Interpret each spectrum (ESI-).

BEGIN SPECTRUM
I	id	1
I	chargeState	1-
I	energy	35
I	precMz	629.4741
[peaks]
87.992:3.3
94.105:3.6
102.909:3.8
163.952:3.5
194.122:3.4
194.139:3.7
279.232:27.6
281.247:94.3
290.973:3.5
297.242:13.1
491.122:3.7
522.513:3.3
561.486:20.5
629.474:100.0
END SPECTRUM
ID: Ion formula C37H66NaO6-; adduct and structure open. Another ion of the same compound would help confirm this. Eluted at 7.5 min.

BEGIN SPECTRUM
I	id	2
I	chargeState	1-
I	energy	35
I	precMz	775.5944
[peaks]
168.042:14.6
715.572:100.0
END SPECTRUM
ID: Lipid SM 36:1;O2 (C41H83N2O6P, [M+HCOO]-); chains and positions are not fixed. Eluted at 7.5 min.

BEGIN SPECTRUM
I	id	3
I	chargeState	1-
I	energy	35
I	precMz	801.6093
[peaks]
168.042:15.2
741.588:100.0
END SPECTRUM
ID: Level 3: SM 38:2;O2 | C43H85N2O6P | [M+HCOO]-. Eluted at 7.5 min.

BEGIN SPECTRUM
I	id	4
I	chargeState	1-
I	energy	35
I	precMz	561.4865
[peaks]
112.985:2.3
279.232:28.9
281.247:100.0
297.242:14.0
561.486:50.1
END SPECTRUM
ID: Ion formula C36H65O4-; adduct and structure open. Likely class: Fatty Acyls. Eluted at 7.5 min.

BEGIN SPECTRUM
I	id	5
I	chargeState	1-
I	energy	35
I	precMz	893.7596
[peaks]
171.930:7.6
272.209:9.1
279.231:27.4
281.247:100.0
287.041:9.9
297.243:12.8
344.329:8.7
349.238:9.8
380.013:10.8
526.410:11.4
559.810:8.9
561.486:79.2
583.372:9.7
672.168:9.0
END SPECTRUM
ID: Not annotated. Eluted at 7.5 min.

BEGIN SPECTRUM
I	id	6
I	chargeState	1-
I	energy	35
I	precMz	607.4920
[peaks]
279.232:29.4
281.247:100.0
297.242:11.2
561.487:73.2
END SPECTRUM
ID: Ion formula C37H67O6-; adduct and structure open. Likely class: Fatty Acyls. Eluted at 7.5 min.

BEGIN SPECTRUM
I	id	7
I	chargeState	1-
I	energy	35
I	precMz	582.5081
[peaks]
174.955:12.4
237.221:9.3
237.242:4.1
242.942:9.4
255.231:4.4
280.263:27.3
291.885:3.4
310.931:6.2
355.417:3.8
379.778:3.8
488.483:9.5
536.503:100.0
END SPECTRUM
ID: Ion formula C35H68NO5-; adduct and structure open. Likely class: Sphingolipids. Eluted at 7.5 min.

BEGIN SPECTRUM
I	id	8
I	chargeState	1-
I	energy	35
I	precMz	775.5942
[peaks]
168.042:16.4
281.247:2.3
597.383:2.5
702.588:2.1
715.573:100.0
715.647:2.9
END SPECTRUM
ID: [M+HCOO]- of SM 36:1;O2, C41H83N2O6P (rule-based lipid annotation). Eluted at 7.6 min.

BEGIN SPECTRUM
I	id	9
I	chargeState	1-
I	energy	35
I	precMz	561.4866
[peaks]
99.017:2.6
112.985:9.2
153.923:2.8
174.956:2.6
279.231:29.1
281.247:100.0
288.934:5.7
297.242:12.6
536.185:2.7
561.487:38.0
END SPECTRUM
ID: Ion formula C36H65O4-; adduct and structure open. Likely class: Fatty Acyls. Eluted at 7.6 min.

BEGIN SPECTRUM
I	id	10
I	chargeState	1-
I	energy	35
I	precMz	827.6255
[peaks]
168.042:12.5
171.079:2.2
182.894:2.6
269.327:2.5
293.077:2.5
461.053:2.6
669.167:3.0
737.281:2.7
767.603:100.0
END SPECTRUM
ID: SM 40:3;O2, C45H87N2O6P, [M+HCOO]-; sphingomyelin by its class-specific fragments. Eluted at 7.6 min.

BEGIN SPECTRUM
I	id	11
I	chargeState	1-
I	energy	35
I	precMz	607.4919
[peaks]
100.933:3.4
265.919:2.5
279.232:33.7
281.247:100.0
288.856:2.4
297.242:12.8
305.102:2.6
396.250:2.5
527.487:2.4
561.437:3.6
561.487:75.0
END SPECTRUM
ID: Ion formula C37H67O6-; adduct and structure open. Likely class: Fatty Acyls. Eluted at 7.6 min.

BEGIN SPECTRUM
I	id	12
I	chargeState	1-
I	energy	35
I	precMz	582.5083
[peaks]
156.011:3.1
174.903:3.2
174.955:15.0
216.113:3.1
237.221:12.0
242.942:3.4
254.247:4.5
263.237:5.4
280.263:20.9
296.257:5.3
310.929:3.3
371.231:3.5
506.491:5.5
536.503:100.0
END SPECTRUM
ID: Ion formula C35H68NO5-; adduct and structure open. Likely class: Sphingolipids. Eluted at 7.6 min.

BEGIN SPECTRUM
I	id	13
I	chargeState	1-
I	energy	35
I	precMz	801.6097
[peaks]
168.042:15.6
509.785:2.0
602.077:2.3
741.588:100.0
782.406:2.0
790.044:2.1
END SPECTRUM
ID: SM 38:2;O2, C43H85N2O6P, [M+HCOO]-; sphingomyelin by its class-specific fragments. Eluted at 7.6 min.

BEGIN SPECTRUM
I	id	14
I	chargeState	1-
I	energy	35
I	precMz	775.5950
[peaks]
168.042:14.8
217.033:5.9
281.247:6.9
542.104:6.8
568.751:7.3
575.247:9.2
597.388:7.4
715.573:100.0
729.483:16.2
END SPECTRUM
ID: [M+HCOO]- of SM 36:1;O2, C41H83N2O6P (rule-based lipid annotation). Eluted at 7.6 min.

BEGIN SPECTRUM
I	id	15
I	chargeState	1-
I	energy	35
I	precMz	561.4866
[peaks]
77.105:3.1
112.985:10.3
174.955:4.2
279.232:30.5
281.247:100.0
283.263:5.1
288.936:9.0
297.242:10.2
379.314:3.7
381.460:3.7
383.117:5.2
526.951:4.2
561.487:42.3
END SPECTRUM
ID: Ion formula C36H65O4-; adduct and structure open. Likely class: Fatty Acyls. Eluted at 7.6 min.

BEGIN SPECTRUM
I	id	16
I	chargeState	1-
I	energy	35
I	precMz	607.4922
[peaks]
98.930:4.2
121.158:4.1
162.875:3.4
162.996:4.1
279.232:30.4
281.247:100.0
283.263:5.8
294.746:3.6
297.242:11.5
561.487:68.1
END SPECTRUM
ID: Ion formula C37H67O6-; adduct and structure open. Likely class: Fatty Acyls. Eluted at 7.7 min.

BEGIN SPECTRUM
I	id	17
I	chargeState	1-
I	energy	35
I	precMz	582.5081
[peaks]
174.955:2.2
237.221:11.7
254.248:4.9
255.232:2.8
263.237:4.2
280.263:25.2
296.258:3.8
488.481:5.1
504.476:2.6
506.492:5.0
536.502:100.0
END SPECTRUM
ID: Ion formula C35H68NO5-; adduct and structure open. Likely class: Sphingolipids. Eluted at 7.7 min.

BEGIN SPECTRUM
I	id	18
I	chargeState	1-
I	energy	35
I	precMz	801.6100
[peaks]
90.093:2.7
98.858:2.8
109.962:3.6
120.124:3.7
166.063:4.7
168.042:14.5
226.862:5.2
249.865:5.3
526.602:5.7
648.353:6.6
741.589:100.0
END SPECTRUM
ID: Level 3: SM 38:2;O2 | C43H85N2O6P | [M+HCOO]-. Sum composition; the individual chains are not resolved. Eluted at 7.7 min.

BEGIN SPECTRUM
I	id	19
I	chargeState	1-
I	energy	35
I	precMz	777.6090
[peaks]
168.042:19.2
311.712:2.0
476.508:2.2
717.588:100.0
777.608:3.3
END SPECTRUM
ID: [M+HCOO]- of SM 36:0;O2, C41H85N2O6P (rule-based lipid annotation). Eluted at 7.7 min.

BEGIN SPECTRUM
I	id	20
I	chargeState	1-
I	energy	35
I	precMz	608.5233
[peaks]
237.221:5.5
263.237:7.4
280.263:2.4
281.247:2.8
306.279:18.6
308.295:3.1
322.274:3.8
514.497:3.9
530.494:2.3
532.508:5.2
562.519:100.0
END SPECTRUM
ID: Ion formula C37H70NO5-; adduct and structure open. Eluted at 7.8 min.

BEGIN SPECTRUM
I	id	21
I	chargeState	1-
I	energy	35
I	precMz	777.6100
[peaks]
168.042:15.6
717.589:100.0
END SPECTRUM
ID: SM 36:0;O2, C41H85N2O6P, [M+HCOO]-; sphingomyelin by its class-specific fragments. Eluted at 7.8 min.

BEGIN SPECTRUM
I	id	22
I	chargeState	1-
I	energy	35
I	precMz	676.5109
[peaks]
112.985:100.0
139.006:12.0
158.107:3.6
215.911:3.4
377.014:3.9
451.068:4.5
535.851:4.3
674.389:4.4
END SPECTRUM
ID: Ion formula C38H71NNaO7-; adduct and structure open. Another ion of the same compound would help confirm this. Eluted at 7.8 min.

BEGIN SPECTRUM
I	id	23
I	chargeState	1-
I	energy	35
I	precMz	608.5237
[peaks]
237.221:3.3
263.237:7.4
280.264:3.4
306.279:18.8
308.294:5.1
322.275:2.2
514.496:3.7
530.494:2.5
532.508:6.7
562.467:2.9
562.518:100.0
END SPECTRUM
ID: Ion formula C37H70NO5-; adduct and structure open. Eluted at 7.9 min.

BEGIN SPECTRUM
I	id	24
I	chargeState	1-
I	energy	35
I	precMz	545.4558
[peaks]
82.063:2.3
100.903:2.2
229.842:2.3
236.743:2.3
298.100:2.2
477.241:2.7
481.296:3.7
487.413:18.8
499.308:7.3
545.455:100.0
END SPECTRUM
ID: Unassigned. Eluted at 7.9 min.

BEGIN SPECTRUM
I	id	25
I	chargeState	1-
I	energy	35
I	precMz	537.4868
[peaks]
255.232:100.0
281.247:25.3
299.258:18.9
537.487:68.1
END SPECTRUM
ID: Ion formula C34H65O4-; adduct and structure open. Likely class: Fatty Acyls. Eluted at 7.9 min.

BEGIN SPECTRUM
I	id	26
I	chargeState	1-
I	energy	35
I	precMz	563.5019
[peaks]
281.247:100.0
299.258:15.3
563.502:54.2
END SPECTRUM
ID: Ion formula C36H67O4-; adduct and structure open. Likely class: Fatty Acyls. Eluted at 7.9 min.

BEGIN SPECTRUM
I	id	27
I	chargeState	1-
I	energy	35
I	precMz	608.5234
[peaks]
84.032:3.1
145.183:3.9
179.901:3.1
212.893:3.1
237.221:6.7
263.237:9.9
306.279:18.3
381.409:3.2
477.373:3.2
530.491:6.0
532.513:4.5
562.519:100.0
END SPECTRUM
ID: Ion formula C37H70NO5-; adduct and structure open. Eluted at 7.9 min.

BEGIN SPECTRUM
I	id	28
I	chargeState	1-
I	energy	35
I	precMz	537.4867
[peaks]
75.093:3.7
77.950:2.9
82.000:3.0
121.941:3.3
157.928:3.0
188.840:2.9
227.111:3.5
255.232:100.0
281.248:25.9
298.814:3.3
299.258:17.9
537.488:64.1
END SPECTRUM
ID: Ion formula C34H65O4-; adduct and structure open. Likely class: Fatty Acyls. Eluted at 7.9 min.

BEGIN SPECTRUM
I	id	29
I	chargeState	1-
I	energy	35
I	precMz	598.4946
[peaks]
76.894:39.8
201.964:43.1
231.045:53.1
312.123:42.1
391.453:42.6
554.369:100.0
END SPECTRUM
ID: Unassigned. Eluted at 8.0 min.

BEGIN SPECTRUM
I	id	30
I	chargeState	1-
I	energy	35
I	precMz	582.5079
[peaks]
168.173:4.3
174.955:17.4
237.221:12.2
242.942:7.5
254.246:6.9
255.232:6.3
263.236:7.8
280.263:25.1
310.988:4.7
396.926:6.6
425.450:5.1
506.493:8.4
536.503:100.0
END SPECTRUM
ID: Ion formula C35H68NO5-; adduct and structure open. Likely class: Sphingolipids. Eluted at 8.0 min.

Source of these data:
Organism or sample type: Homo sapiens
Instrument: Obitrap ID-X Tribrid
Study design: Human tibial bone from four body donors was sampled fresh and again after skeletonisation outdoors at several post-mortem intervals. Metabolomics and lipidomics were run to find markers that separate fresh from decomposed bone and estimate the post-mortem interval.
Sample metadata: clinical group: deceased body donor; method: HILIC, negative ESI, metabolomics; decomposition stage: Skeletonised; material: tibial bone; time: 872 days post-mortem
Title: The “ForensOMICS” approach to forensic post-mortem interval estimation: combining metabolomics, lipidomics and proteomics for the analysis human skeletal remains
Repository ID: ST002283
